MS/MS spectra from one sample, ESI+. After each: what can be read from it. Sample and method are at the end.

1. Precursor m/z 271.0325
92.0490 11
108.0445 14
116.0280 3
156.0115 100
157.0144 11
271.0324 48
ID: C9H10N4O2S2, seen as [M+H]+. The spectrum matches sulfamethizole, Cc1nnc(NS(=O)(=O)c2ccc(N)cc2)s1 (MSI level 2). Class: Benzene and substituted derivatives. Retention time: 2.5 min.
Fragment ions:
92.0490: C6H6N+ loss of C3H5N3O2S2
108.0445: C6H6NO+ loss of C3H5N3OS2
116.0280: C3H6N3S+ loss of C6H5NO2S
156.0115: C6H6NO2S+ loss of C3H5N3S
271.0324: C9H11N4O2S2+ (precursor)

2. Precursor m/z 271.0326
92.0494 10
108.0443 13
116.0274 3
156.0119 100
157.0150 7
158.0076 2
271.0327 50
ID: Neutral formula C9H10N4O2S2 ([M+H]+); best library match sulfamethizole, SMILES Cc1nnc(NS(=O)(=O)c2ccc(N)cc2)s1. (Benzenoids / Benzene and substituted derivatives). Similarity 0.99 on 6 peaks. Retention time: 2.5 min.
Fragment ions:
92.0494: C6H6N+ loss of C3H5N3O2S2
108.0443: C6H6NO+ loss of C3H5N3OS2
116.0274: C3H6N3S+ loss of C6H5NO2S
156.0119: C6H6NO2S+ loss of C3H5N3S
271.0327: C9H11N4O2S2+ (precursor)

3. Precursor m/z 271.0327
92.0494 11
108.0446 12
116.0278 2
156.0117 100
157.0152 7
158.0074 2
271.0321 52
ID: C9H10N4O2S2, seen as [M+H]+. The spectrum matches sulfamethizole, Cc1nnc(NS(=O)(=O)c2ccc(N)cc2)s1 (MSI level 2). Belongs to Benzenoids > Benzene and substituted derivatives. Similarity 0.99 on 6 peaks. Retention time: 2.6 min.
Fragment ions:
92.0494: C6H6N+ loss of C3H5N3O2S2
108.0446: C6H6NO+ loss of C3H5N3OS2
116.0278: C3H6N3S+ loss of C6H5NO2S
156.0117: C6H6NO2S+ loss of C3H5N3S
271.0321: C9H11N4O2S2+ (precursor)

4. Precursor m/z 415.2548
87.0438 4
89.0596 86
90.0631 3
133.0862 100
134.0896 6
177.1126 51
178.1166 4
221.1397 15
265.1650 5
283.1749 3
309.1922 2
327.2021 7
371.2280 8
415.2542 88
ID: Nonaethylene glycol, C18H38O10, [M+H]+, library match (level 2). SMILES OCCOCCOCCOCCOCCOCCOCCOCCOCCO. Class: Organic oxygen compounds / Organooxygen compounds. Retention time: 2.6 min.
Fragment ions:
87.0438: C4H7O2+
89.0596: C4H9O2+
177.1126: C8H17O4+
221.1397: C10H21O5+ loss of C8H18O5
265.1650: C12H25O6+ loss of C6H14O4
283.1749: C12H27O7+ loss of C6H12O3
309.1922: C14H29O7+ loss of C4H10O3
327.2021: C14H31O8+ loss of C4H8O2
371.2280: C16H35O9+ loss of C2H4O
415.2542: C18H39O10+ (precursor)

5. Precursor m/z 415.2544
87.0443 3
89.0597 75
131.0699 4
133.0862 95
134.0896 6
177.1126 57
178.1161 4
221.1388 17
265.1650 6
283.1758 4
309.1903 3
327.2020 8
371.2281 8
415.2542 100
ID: Nonaethylene glycol, C18H38O10, [M+H]+, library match (level 2). SMILES C(O)COCCOCCOCCOCCOCCOCCOCCOCCO. (Organooxygen compounds). Retention time: 2.6 min.
Fragment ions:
87.0443: C4H7O2+
89.0597: C4H9O2+
131.0699: C6H11O3+
177.1126: C8H17O4+
221.1388: C10H21O5+ loss of C8H18O5
265.1650: C12H25O6+ loss of C6H14O4
283.1758: C12H27O7+ loss of C6H12O3
327.2020: C14H31O8+ loss of C4H8O2
371.2281: C16H35O9+ loss of C2H4O
415.2542: C18H39O10+ (precursor)

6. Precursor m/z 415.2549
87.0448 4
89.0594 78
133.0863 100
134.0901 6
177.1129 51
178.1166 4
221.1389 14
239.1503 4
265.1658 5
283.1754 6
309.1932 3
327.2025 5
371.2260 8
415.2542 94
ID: [M+H]+, C18H38O10, OCCOCCOCCOCCOCCOCCOCCOCCOCCO, Nonaethylene glycol [level 2]. Compound class: Organic oxygen compounds / Organooxygen compounds. Retention time: 2.7 min.
Fragment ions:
87.0448: C4H7O2+
89.0594: C4H9O2+
177.1129: C8H17O4+
221.1389: C10H21O5+ loss of C8H18O5
239.1503: C10H23O6+ loss of C8H16O4
265.1658: C12H25O6+ loss of C6H14O4
283.1754: C12H27O7+ loss of C6H12O3
327.2025: C14H31O8+ loss of C4H8O2
415.2542: C18H39O10+ (precursor)

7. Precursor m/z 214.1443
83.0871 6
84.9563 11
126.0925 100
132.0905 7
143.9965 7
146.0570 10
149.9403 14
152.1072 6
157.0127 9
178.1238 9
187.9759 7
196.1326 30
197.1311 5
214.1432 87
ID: The ion is C11H20NO3+. Retention time: 2.8 min.
Fragment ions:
126.0925: C7H12NO+ loss of C4H8O2
152.1072: C9H14NO+ loss of C2H6O2
178.1238: C11H16NO+ loss of 2 H2O
214.1432: C11H20NO3+ (precursor)

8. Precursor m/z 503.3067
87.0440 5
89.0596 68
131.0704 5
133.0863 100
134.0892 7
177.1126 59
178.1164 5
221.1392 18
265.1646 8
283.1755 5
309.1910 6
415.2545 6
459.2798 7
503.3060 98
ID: Level 2: undecaethylene glycol | C22H46O12 | [M+H]+ | OCCOCCOCCOCCOCCOCCOCCOCCOCCOCCOCCO Isomers are not excluded. Class: Organic oxygen compounds / Organooxygen compounds. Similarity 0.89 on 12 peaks. Retention time: 2.8 min.
Fragment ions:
87.0440: C4H7O2+
89.0596: C4H9O2+
131.0704: C6H11O3+
177.1126: C8H17O4+
221.1392: C10H21O5+
265.1646: C12H25O6+
283.1755: C12H27O7+
503.3060: C22H47O12+ (precursor)

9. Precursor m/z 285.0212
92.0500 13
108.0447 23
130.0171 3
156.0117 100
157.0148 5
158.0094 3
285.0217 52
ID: Sulfachloropyridazine, Nc1ccc(S(=O)(=O)Nc2ccc(Cl)nn2)cc1; C10H9ClN4O2S, [M+H]+. No standard was run. Likely class: Benzene and substituted derivatives. Retention time: 2.8 min.
Possible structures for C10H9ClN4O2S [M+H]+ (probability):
Sulfachloropyridazine, Nc1ccc(S(=O)(=O)Nc2ccc(Cl)nn2)cc1: 91%
Sulfaclozine, Nc1ccc(S(=O)(=O)Nc2cncc(Cl)n2)cc1: 4%
none of these: 5%
Fragment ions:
92.0500: C6H6N+ loss of C4H4ClN3O2S
108.0447: C6H6NO+ loss of C4H4ClN3OS
156.0117: C6H6NO2S+ loss of C4H4ClN3
285.0217: C10H10ClN4O2S+ (precursor)

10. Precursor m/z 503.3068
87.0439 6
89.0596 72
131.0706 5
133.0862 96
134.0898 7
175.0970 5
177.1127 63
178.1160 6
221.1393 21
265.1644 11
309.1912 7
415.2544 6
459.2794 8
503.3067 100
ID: [M+H]+, C22H46O12, OCCOCCOCCOCCOCCOCCOCCOCCOCCOCCOCCO, undecaethylene glycol [level 2]. (Organic oxygen compounds / Organooxygen compounds). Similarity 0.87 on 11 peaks. Retention time: 2.8 min.
Fragment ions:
87.0439: C4H7O2+
89.0596: C4H9O2+
131.0706: C6H11O3+
175.0970: C8H15O4+
177.1127: C8H17O4+
221.1393: C10H21O5+
265.1644: C12H25O6+
503.3067: C22H47O12+ (precursor)

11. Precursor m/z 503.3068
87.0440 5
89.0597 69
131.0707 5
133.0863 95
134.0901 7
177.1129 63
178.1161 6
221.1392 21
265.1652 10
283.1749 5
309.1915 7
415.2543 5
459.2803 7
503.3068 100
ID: undecaethylene glycol, C22H46O12, [M+H]+, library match (level 2). SMILES OCCOCCOCCOCCOCCOCCOCCOCCOCCOCCOCCO. (Organic oxygen compounds / Organooxygen compounds). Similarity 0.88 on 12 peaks. Retention time: 2.8 min.
Fragment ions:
87.0440: C4H7O2+
89.0597: C4H9O2+
131.0707: C6H11O3+
177.1129: C8H17O4+
221.1392: C10H21O5+
265.1652: C12H25O6+
283.1749: C12H27O7+
459.2803: C20H43O11+ loss of C2H4O
503.3068: C22H47O12+ (precursor)

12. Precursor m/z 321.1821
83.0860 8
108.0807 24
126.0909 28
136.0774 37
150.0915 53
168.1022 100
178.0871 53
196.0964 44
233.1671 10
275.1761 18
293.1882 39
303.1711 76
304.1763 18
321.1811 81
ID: Ion C17H25N2O4+, likely [M+H]+ of C17H24N2O4; structure open. Retention time: 3.5 min.
Fragment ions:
83.0860: C6H11+
108.0807: C7H10N+
126.0909: C7H12NO+ loss of C10H13NO3
150.0915: C9H12NO+ loss of C8H13NO3
168.1022: C9H14NO2+ loss of C8H11NO2
178.0871: C10H12NO2+ loss of C7H13NO2
196.0964: C10H14NO3+ loss of C7H11NO
275.1761: C16H23N2O2+ loss of CH2O2
303.1711: C17H23N2O3+ loss of H2O
321.1811: C17H25N2O4+ (precursor)

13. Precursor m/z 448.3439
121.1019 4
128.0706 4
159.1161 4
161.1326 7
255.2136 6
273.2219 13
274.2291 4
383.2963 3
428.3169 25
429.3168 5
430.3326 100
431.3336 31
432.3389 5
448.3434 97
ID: The ion is C27H46NO4+. Likely class: Steroids and steroid derivatives. Retention time: 3.8 min.
Fragment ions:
161.1326: C12H17+
273.2219: C19H29O+ loss of C8H17NO3
430.3326: C27H44NO3+ loss of H2O
448.3434: C27H46NO4+ (precursor)

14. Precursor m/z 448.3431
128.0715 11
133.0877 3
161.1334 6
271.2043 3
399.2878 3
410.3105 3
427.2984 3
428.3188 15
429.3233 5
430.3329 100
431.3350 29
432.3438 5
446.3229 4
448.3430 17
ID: The ion is C27H46NO4+. Likely class: Steroids and steroid derivatives. Retention time: 3.8 min.
Fragment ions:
128.0715: C6H10NO2+
161.1334: C12H17+
430.3329: C27H44NO3+ loss of H2O
448.3430: C27H46NO4+ (precursor)

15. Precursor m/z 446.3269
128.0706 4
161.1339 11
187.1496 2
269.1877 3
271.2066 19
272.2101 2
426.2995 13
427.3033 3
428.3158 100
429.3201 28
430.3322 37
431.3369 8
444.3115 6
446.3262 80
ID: The ion is C27H44NO4+. Likely class: Steroids and steroid derivatives. Retention time: 3.9 min.
Fragment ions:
128.0706: C6H10NO2+
271.2066: C19H27O+ loss of C8H17NO3
428.3158: C27H42NO3+ loss of H2O
446.3262: C27H44NO4+ (precursor)

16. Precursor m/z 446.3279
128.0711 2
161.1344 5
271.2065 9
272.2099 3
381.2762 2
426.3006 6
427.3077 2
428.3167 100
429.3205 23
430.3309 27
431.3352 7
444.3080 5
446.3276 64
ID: The ion is C27H44NO4+. Likely class: Steroids and steroid derivatives. Retention time: 3.9 min.
Fragment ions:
271.2065: C19H27O+ loss of C8H17NO3
428.3167: C27H42NO3+ loss of H2O
446.3276: C27H44NO4+ (precursor)

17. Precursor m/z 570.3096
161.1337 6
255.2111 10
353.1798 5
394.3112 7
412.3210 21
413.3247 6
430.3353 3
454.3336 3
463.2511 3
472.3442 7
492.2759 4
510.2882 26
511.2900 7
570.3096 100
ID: Ion C29H48NO8S+, likely [M+H]+ of C29H47NO8S; structure open. Likely class: Steroids and steroid derivatives. Retention time: 4.0 min.
Fragment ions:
161.1337: C12H17+
255.2111: C19H27+
353.1798: C19H29O4S+
394.3112: C27H40NO+ loss of C2H8O7S
412.3210: C27H42NO2+ loss of C2H6O6S
463.2511: C26H39O5S+ loss of C3H9NO3
472.3442: C29H46NO4+ loss of H2O4S
510.2882: C27H44NO6S+ loss of C2H4O2
570.3096: C29H48NO8S+ (precursor)

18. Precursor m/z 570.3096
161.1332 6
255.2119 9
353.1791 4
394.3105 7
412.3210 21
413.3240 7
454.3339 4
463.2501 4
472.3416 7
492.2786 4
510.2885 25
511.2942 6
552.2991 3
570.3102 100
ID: Ion C29H48NO8S+, likely [M+H]+ of C29H47NO8S; structure open. Likely class: Steroids and steroid derivatives. Retention time: 4.0 min.
Fragment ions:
161.1332: C12H17+
255.2119: C19H27+
353.1791: C19H29O4S+
394.3105: C27H40NO+ loss of C2H8O7S
412.3210: C27H42NO2+ loss of C2H6O6S
472.3416: C29H46NO4+ loss of H2O4S
492.2786: C27H42NO5S+ loss of C2H6O3
510.2885: C27H44NO6S+ loss of C2H4O2
552.2991: C29H46NO7S+ loss of H2O
570.3102: C29H48NO8S+ (precursor)

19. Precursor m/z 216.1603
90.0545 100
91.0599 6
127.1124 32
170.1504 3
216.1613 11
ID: The ion is C11H22NO3+. Likely class: Carboxylic acids and derivatives. Retention time: 4.1 min.
Fragment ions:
90.0545: C3H8NO2+ loss of C8H14O
127.1124: C8H15O+ loss of C3H7NO2
216.1613: C11H22NO3+ (precursor)

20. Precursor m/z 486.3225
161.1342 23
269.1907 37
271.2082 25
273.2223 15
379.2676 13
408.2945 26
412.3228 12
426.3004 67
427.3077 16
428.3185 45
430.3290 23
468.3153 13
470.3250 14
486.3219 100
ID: The ion is C29H44NO5+. Likely class: Steroids and steroid derivatives. Retention time: 4.2 min.
Possible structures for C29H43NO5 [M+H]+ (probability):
CC(=O)OC12CCC3C4CC=C5CC(O)CCC5(C)C4C(=O)C3C1(C)N1CC(C)CC(O)C1C2C: 12%
CC(=O)OC1CCC2(C)C(CCC3C2CC2(C#N)C(O)C4C(CC32)OC2(CCC(C)CO2)C4C)C1: 4%
CC(=O)OC1CCC2(C)C(=CCC3C2CCC2(C)C3CC(O)C2C(C)C(=O)OCC(C)CC#N)C1: 3%
none of these: 81%
Fragment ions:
269.1907: C19H25O+
273.2223: C19H29O+
412.3228: C27H42NO2+ loss of C2H2O3
426.3004: C27H40NO3+ loss of C2H4O2
427.3077: C27H41NO3+•
428.3185: C27H42NO3+ loss of C2H2O2

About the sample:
Organism: Homo sapiens
Acquired on: maXis impact HD
Preparation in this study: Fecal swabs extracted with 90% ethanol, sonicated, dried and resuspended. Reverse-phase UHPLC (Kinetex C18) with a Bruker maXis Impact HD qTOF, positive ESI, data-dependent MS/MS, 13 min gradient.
Material: stool (fecal swab)
Method: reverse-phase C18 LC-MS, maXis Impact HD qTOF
Extract: 90% ethanol-water
Dataset: American Gut Phase 1 - Metabolomics
Accession: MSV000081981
